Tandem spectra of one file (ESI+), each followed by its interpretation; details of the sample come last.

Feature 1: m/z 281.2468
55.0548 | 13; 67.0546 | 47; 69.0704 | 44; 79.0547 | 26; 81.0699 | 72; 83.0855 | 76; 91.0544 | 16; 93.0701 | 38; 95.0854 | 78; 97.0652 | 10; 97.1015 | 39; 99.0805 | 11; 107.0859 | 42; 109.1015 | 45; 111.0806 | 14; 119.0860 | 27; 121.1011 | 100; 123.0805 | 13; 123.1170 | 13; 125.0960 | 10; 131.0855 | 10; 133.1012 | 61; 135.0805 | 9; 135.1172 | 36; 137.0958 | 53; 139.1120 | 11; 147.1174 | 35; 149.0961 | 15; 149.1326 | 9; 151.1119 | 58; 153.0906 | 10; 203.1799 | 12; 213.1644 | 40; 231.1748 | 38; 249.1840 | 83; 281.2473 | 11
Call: Composition C18H33O2+; not identified further. (p = 1.00). RT 5.2 min.
Peaks: 55.0548 = C4H7+ | 67.0546 = C5H7+ | 69.0704 = C5H9+ | 79.0547 = C6H7+ | 81.0699 = C6H9+ | 83.0855 = C6H11+ loss of C12H22O2 | 91.0544 = C7H7+ loss of C11H26O2 | 93.0701 = C7H9+ loss of C11H24O2 | 95.0854 = C7H11+ loss of C11H22O2 | 97.0652 = C6H9O+ loss of C12H24O | 97.1015 = C7H13+ loss of C11H20O2 | 99.0805 = C6H11O+ loss of C12H22O | 107.0859 = C8H11+ loss of C10H22O2 | 109.1015 = C8H13+ loss of C10H20O2 | 111.0806 = C7H11O+ loss of C11H22O | 119.0860 = C9H11+ loss of C9H22O2 | 121.1011 = C9H13+ loss of C9H20O2 | 123.0805 = C8H11O+ loss of C10H22O | 123.1170 = C9H15+ loss of C9H18O2 | 125.0960 = C8H13O+ loss of C10H20O | 131.0855 = C10H11+ loss of C8H22O2 | 133.1012 = C10H13+ loss of C8H20O2 | 135.0805 = C9H11O+ loss of C9H22O | 135.1172 = C10H15+ loss of C8H18O2 | 137.0958 = C9H13O+ loss of C9H20O | 139.1120 = C9H15O+ loss of C9H18O | 147.1174 = C11H15+ loss of C7H18O2 | 149.0961 = C10H13O+ loss of C8H20O | 149.1326 = C11H17+ loss of C7H16O2 | 151.1119 = C10H15O+ loss of C8H18O | 153.0906 = C9H13O2+ loss of C9H20 | 203.1799 = C15H23+ loss of C3H10O2 | 281.2473 = C18H33O2+ precursor

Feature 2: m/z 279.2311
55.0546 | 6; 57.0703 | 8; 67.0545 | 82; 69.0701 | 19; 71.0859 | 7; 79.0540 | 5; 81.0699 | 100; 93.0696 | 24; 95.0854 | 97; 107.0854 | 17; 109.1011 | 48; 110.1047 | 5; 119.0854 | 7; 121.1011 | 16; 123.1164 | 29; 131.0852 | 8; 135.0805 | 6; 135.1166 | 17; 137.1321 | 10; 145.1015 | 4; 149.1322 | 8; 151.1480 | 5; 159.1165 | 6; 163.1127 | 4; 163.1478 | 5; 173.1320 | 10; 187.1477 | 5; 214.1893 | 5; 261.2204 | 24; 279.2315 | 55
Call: Composition C18H31O2+; not identified further. Class: Fatty Acyls. (p = 1.00). RT 5.2 min.
Peaks: 55.0546 = C4H7+ | 57.0703 = C4H9+ | 67.0545 = C5H7+ | 69.0701 = C5H9+ | 71.0859 = C5H11+ | 79.0540 = C6H7+ | 81.0699 = C6H9+ loss of C12H22O2 | 93.0696 = C7H9+ loss of C11H22O2 | 95.0854 = C7H11+ loss of C11H20O2 | 107.0854 = C8H11+ loss of C10H20O2 | 109.1011 = C8H13+ loss of C10H18O2 | 119.0854 = C9H11+ loss of C9H20O2 | 121.1011 = C9H13+ loss of C9H18O2 | 123.1164 = C9H15+ loss of C9H16O2 | 131.0852 = C10H11+ loss of C8H20O2 | 135.0805 = C9H11O+ loss of C9H20O | 135.1166 = C10H15+ loss of C8H16O2 | 137.1321 = C10H17+ loss of C8H14O2 | 145.1015 = C11H13+ loss of C7H18O2 | 149.1322 = C11H17+ loss of C7H14O2 | 151.1480 = C11H19+ loss of C7H12O2 | 163.1478 = C12H19+ loss of C6H12O2 | 261.2204 = C18H29O+ loss of H2O | 279.2315 = C18H31O2+ precursor

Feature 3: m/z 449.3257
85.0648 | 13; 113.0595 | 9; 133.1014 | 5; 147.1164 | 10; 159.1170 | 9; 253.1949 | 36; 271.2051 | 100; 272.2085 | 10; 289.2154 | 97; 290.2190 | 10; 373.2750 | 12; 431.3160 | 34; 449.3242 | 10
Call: Composition C27H45O5+; not identified further. (p = 1.00). RT 5.2 min.
Peaks: 85.0648 = C5H9O+ | 113.0595 = C6H9O2+ | 133.1014 = C10H13+ | 147.1164 = C11H15+ | 159.1170 = C12H15+ | 271.2051 = C19H27O+ loss of C8H18O4 | 289.2154 = C19H29O2+ loss of C8H16O3 | 373.2750 = C24H37O3+ loss of C3H8O2 | 431.3160 = C27H43O4+ loss of H2O | 449.3242 = C27H45O5+ precursor

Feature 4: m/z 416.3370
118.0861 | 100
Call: Composition C23H46NO5+; not identified further. (p = 0.98). RT 5.2 min.
Peaks: 118.0861 = C5H12NO2+

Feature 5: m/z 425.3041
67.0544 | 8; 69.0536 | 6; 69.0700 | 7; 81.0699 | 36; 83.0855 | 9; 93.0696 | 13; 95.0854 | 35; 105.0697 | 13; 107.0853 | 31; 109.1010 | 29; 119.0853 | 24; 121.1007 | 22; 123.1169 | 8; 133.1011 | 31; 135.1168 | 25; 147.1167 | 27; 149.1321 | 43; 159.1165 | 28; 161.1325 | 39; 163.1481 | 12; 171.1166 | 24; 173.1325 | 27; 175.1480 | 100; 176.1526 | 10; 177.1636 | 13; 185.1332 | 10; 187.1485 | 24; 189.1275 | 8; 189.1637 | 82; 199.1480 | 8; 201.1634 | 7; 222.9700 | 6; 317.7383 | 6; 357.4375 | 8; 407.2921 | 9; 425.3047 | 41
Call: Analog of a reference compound (CC(=CCCC(C)C1CCC2(C)C3=CCC4C(C)(C)C(=O)CCC4(C)C3CCC12C)C(=O)O); mass difference -30.0470, -C2H6. 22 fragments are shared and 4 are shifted. Likely C28H40O3, observed as [M+H]+. Treat the relationship as a lead only. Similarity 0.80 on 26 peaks. RT 5.4 min.
Peaks: 67.0544 = C5H7+ | 69.0700 = C5H9+ | 81.0699 = C6H9+ | 83.0855 = C6H11+ | 93.0696 = C7H9+ | 95.0854 = C7H11+ | 105.0697 = C8H9+ | 107.0853 = C8H11+ | 109.1010 = C8H13+ | 119.0853 = C9H11+ | 121.1007 = C9H13+ | 123.1169 = C9H15+ | 133.1011 = C10H13+ | 135.1168 = C10H15+ | 147.1167 = C11H15+ | 149.1321 = C11H17+ | 159.1165 = C12H15+ | 161.1325 = C12H17+ | 163.1481 = C12H19+ | 171.1166 = C13H15+ | 173.1325 = C13H17+ | 175.1480 = C13H19+ | 185.1332 = C14H17+ | 187.1485 = C14H19+ | 189.1637 = C14H21+ | 199.1480 = C15H19+ | 201.1634 = C15H21+ | 407.2921 = C28H39O2+ loss of H2O | 425.3047 = C28H41O3+ precursor

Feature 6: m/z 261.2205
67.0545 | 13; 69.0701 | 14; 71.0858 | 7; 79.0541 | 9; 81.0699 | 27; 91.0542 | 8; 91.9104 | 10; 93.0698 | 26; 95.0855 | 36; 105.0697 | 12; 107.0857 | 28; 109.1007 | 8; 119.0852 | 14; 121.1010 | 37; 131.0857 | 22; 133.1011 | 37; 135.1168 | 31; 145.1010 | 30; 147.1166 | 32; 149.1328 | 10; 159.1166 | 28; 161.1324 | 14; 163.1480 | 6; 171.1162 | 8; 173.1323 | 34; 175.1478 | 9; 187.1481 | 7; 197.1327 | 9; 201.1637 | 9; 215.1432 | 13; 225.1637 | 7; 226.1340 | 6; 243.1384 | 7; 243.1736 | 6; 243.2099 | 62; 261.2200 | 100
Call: Composition C18H29O+; not identified further. (p = 1.00). RT 5.4 min.
Peaks: 67.0545 = C5H7+ loss of C13H22O | 69.0701 = C5H9+ loss of C13H20O | 71.0858 = C5H11+ loss of C13H18O | 79.0541 = C6H7+ loss of C12H22O | 81.0699 = C6H9+ loss of C12H20O | 91.0542 = C7H7+ loss of C11H22O | 93.0698 = C7H9+ loss of C11H20O | 95.0855 = C7H11+ loss of C11H18O | 105.0697 = C8H9+ loss of C10H20O | 107.0857 = C8H11+ loss of C10H18O | 109.1007 = C8H13+ loss of C10H16O | 119.0852 = C9H11+ loss of C9H18O | 121.1010 = C9H13+ loss of C9H16O | 131.0857 = C10H11+ loss of C8H18O | 133.1011 = C10H13+ loss of C8H16O | 135.1168 = C10H15+ loss of C8H14O | 145.1010 = C11H13+ loss of C7H16O | 147.1166 = C11H15+ loss of C7H14O | 149.1328 = C11H17+ loss of C7H12O | 159.1166 = C12H15+ loss of C6H14O | 161.1324 = C12H17+ loss of C6H12O | 163.1480 = C12H19+ loss of C6H10O | 173.1323 = C13H17+ loss of C5H12O | 175.1478 = C13H19+ loss of C5H10O | 187.1481 = C14H19+ loss of C4H10O | 201.1637 = C15H21+ loss of C3H8O | 243.2099 = C18H27+ loss of H2O | 261.2200 = C18H29O+ precursor

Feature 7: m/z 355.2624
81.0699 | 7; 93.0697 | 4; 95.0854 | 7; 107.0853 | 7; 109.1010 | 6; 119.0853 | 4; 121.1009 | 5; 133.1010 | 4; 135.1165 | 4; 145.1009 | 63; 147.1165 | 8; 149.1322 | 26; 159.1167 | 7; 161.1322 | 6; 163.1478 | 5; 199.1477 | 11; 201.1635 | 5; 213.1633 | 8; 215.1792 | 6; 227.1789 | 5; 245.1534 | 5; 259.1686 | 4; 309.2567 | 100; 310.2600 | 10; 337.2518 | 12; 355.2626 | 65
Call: Composition C24H35O2+; not identified further. Class: Steroids and steroid derivatives. (p = 1.00). RT 5.4 min.
Peaks: 81.0699 = C6H9+ | 93.0697 = C7H9+ | 95.0854 = C7H11+ | 107.0853 = C8H11+ | 109.1010 = C8H13+ | 119.0853 = C9H11+ | 121.1009 = C9H13+ | 133.1010 = C10H13+ | 135.1165 = C10H15+ | 145.1009 = C11H13+ | 147.1165 = C11H15+ | 149.1322 = C11H17+ | 159.1167 = C12H15+ loss of C12H20O2 | 161.1322 = C12H17+ loss of C12H18O2 | 163.1478 = C12H19+ loss of C12H16O2 | 199.1477 = C15H19+ loss of C9H16O2 | 201.1635 = C15H21+ loss of C9H14O2 | 213.1633 = C16H21+ loss of C8H14O2 | 215.1792 = C16H23+ loss of C8H12O2 | 227.1789 = C17H23+ loss of C7H12O2 | 245.1534 = C16H21O2+ loss of C8H14 | 259.1686 = C17H23O2+ loss of C7H12 | 309.2567 = C23H33+ loss of CH2O2 | 337.2518 = C24H33O+ loss of H2O | 355.2626 = C24H35O2+ precursor

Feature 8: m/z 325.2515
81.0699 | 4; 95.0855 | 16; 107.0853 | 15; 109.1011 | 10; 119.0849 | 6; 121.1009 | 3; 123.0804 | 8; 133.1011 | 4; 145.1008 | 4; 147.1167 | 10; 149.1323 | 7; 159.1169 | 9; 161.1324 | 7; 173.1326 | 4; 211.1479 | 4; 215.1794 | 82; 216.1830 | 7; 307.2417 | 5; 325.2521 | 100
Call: Composition C23H33O+; not identified further. (p = 0.99). RT 5.4 min.
Peaks: 81.0699 = C6H9+ | 95.0855 = C7H11+ | 107.0853 = C8H11+ | 109.1011 = C8H13+ | 119.0849 = C9H11+ | 121.1009 = C9H13+ | 123.0804 = C8H11O+ | 133.1011 = C10H13+ loss of C13H20O | 145.1008 = C11H13+ loss of C12H20O | 147.1167 = C11H15+ loss of C12H18O | 149.1323 = C11H17+ loss of C12H16O | 159.1169 = C12H15+ loss of C11H18O | 161.1324 = C12H17+ loss of C11H16O | 173.1326 = C13H17+ loss of C10H16O | 211.1479 = C16H19+ loss of C7H14O | 215.1794 = C16H23+ loss of C7H10O | 307.2417 = C23H31+ loss of H2O | 325.2521 = C23H33O+ precursor

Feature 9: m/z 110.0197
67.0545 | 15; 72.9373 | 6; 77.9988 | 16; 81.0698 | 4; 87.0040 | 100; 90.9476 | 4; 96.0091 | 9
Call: No annotation. RT 5.4 min.

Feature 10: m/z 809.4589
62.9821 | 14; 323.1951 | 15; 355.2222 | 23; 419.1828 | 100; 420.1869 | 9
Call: Unknown. RT 5.4 min.

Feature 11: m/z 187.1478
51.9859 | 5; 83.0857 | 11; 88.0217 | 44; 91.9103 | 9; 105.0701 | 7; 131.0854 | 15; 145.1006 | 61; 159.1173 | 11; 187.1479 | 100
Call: Composition C14H19+; not identified further. (p = 1.00). RT 5.5 min.
Peaks: 83.0857 = C6H11+ loss of C8H8 | 105.0701 = C8H9+ loss of C6H10 | 131.0854 = C10H11+ loss of C4H8 | 145.1006 = C11H13+ loss of C3H6 | 159.1173 = C12H15+ loss of C2H4 | 187.1479 = C14H19+ precursor

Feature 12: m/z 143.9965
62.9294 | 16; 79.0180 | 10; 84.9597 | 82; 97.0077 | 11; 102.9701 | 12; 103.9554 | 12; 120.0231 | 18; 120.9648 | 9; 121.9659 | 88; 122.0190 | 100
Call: Unassigned. RT 5.5 min.

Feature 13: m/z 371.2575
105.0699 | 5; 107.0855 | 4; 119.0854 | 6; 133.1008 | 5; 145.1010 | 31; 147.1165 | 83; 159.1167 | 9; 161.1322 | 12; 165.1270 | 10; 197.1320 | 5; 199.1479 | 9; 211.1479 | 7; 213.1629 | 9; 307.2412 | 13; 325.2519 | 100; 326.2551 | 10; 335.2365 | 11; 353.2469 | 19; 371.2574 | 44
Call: Composition C24H35O3+; not identified further. (p = 1.00). RT 5.5 min.
Peaks: 105.0699 = C8H9+ | 107.0855 = C8H11+ | 119.0854 = C9H11+ | 133.1008 = C10H13+ | 145.1010 = C11H13+ | 147.1165 = C11H15+ | 159.1167 = C12H15+ | 161.1322 = C12H17+ | 165.1270 = C11H17O+ | 197.1320 = C15H17+ loss of C9H18O3 | 199.1479 = C15H19+ loss of C9H16O3 | 211.1479 = C16H19+ loss of C8H16O3 | 213.1629 = C16H21+ loss of C8H14O3 | 307.2412 = C23H31+ loss of CH2O2 + H2O | 325.2519 = C23H33O+ loss of CH2O2 | 335.2365 = C24H31O+ loss of 2 H2O | 353.2469 = C24H33O2+ loss of H2O | 371.2574 = C24H35O3+ precursor

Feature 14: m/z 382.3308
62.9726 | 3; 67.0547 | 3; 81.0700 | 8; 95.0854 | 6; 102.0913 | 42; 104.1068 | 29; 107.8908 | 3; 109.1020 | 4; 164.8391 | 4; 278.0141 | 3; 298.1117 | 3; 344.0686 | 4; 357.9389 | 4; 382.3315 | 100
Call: Composition C23H44NO3+; not identified further. Class: Fatty Acyls. (p = 1.00). RT 5.6 min.
Peaks: 67.0547 = C5H7+ | 81.0700 = C6H9+ | 95.0854 = C7H11+ | 102.0913 = C5H12NO+ | 104.1068 = C5H14NO+ | 109.1020 = C8H13+ | 382.3315 = C23H44NO3+ precursor

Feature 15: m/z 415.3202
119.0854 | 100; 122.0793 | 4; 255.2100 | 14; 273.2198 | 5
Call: Composition C27H43O3+; not identified further. (p = 1.00). RT 5.7 min.
Chance of each structure for C27H42O3 [M+H]+: 0.08 CC1COC23OC4CC5C6CCC7CC(O)CCC7(C)C6CCC5(C)C4C2(C)C3C1 | 0.07 CC1C=CC2(OC1)OC1CC3C4CCC5CC(O)CCC5(C)C4CCC3(C)C1C2C (in silico) | 0.85 something else
Peaks: 119.0854 = C9H11+ | 255.2100 = C19H27+ loss of C8H16O3 | 273.2198 = C19H29O+ loss of C8H14O2

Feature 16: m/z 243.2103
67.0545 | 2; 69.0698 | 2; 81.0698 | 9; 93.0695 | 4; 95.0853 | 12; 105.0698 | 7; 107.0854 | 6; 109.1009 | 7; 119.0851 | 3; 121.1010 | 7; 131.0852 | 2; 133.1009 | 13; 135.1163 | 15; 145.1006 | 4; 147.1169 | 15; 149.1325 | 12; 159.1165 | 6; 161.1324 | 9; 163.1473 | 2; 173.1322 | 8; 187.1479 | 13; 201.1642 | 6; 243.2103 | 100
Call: Composition C18H27+; not identified further. (p = 1.00). RT 5.7 min.
Peaks: 67.0545 = C5H7+ loss of C13H20 | 69.0698 = C5H9+ loss of C13H18 | 81.0698 = C6H9+ loss of C12H18 | 93.0695 = C7H9+ loss of C11H18 | 95.0853 = C7H11+ loss of C11H16 | 105.0698 = C8H9+ loss of C10H18 | 107.0854 = C8H11+ loss of C10H16 | 109.1009 = C8H13+ loss of C10H14 | 119.0851 = C9H11+ loss of C9H16 | 121.1010 = C9H13+ loss of C9H14 | 131.0852 = C10H11+ loss of C8H16 | 133.1009 = C10H13+ loss of C8H14 | 135.1163 = C10H15+ loss of C8H12 | 145.1006 = C11H13+ loss of C7H14 | 147.1169 = C11H15+ loss of C7H12 | 149.1325 = C11H17+ loss of C7H10 | 159.1165 = C12H15+ loss of C6H12 | 161.1324 = C12H17+ loss of C6H10 | 163.1473 = C12H19+ loss of C6H8 | 173.1322 = C13H17+ loss of C5H10 | 187.1479 = C14H19+ loss of C4H8 | 201.1642 = C15H21+ loss of C3H6 | 243.2103 = C18H27+ precursor

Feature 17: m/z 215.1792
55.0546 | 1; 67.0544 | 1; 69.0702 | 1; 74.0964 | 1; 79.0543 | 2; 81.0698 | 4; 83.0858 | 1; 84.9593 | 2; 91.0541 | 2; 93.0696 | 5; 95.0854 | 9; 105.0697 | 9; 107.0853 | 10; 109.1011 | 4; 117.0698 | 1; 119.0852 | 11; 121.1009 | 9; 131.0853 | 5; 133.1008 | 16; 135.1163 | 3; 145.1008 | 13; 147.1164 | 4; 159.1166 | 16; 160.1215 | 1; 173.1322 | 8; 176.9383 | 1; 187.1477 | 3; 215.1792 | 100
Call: Composition C16H23+; not identified further. (p = 1.00). RT 5.7 min.
Peaks: 55.0546 = C4H7+ loss of C12H16 | 67.0544 = C5H7+ loss of C11H16 | 69.0702 = C5H9+ loss of C11H14 | 79.0543 = C6H7+ loss of C10H16 | 81.0698 = C6H9+ loss of C10H14 | 83.0858 = C6H11+ loss of C10H12 | 91.0541 = C7H7+ loss of C9H16 | 93.0696 = C7H9+ loss of C9H14 | 95.0854 = C7H11+ loss of C9H12 | 105.0697 = C8H9+ loss of C8H14 | 107.0853 = C8H11+ loss of C8H12 | 109.1011 = C8H13+ loss of C8H10 | 117.0698 = C9H9+ loss of C7H14 | 119.0852 = C9H11+ loss of C7H12 | 121.1009 = C9H13+ loss of C7H10 | 131.0853 = C10H11+ loss of C6H12 | 133.1008 = C10H13+ loss of C6H10 | 135.1163 = C10H15+ loss of C6H8 | 145.1008 = C11H13+ loss of C5H10 | 147.1164 = C11H15+ loss of C5H8 | 159.1166 = C12H15+ loss of C4H8 | 173.1322 = C13H17+ loss of C3H6 | 187.1477 = C14H19+ loss of C2H4 | 215.1792 = C16H23+ precursor

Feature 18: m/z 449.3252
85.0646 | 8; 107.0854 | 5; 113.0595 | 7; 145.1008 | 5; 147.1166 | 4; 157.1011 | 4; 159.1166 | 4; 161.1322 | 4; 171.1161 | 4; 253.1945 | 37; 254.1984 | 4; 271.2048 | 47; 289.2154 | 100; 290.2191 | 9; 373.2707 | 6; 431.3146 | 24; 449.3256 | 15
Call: Composition C27H45O5+; not identified further. Class: Steroids and steroid derivatives. (p = 1.00). RT 5.7 min.
Peaks: 85.0646 = C5H9O+ | 107.0854 = C8H11+ | 113.0595 = C6H9O2+ | 145.1008 = C11H13+ | 147.1166 = C11H15+ | 157.1011 = C12H13+ | 159.1166 = C12H15+ | 161.1322 = C12H17+ | 171.1161 = C13H15+ | 271.2048 = C19H27O+ loss of C8H18O4 | 289.2154 = C19H29O2+ loss of C8H16O3 | 431.3146 = C27H43O4+ loss of H2O | 449.3256 = C27H45O5+ precursor

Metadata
Organism or sample type: Mus musculus
MS platform: Q Exactive
Latitude and longitude as deposited: 42.06 N, 87.67 W
Method: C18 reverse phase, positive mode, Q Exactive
Extract: methanol-water (1:1)
Time: necropsy
Sleep: ad libitum
Treatment: BBS (control)
Strain: C57BL/6N
Material: stool
Study: ONR Primary - Stool
Keywords: sleep, GNPS, ONR, Stool, Metabolomics
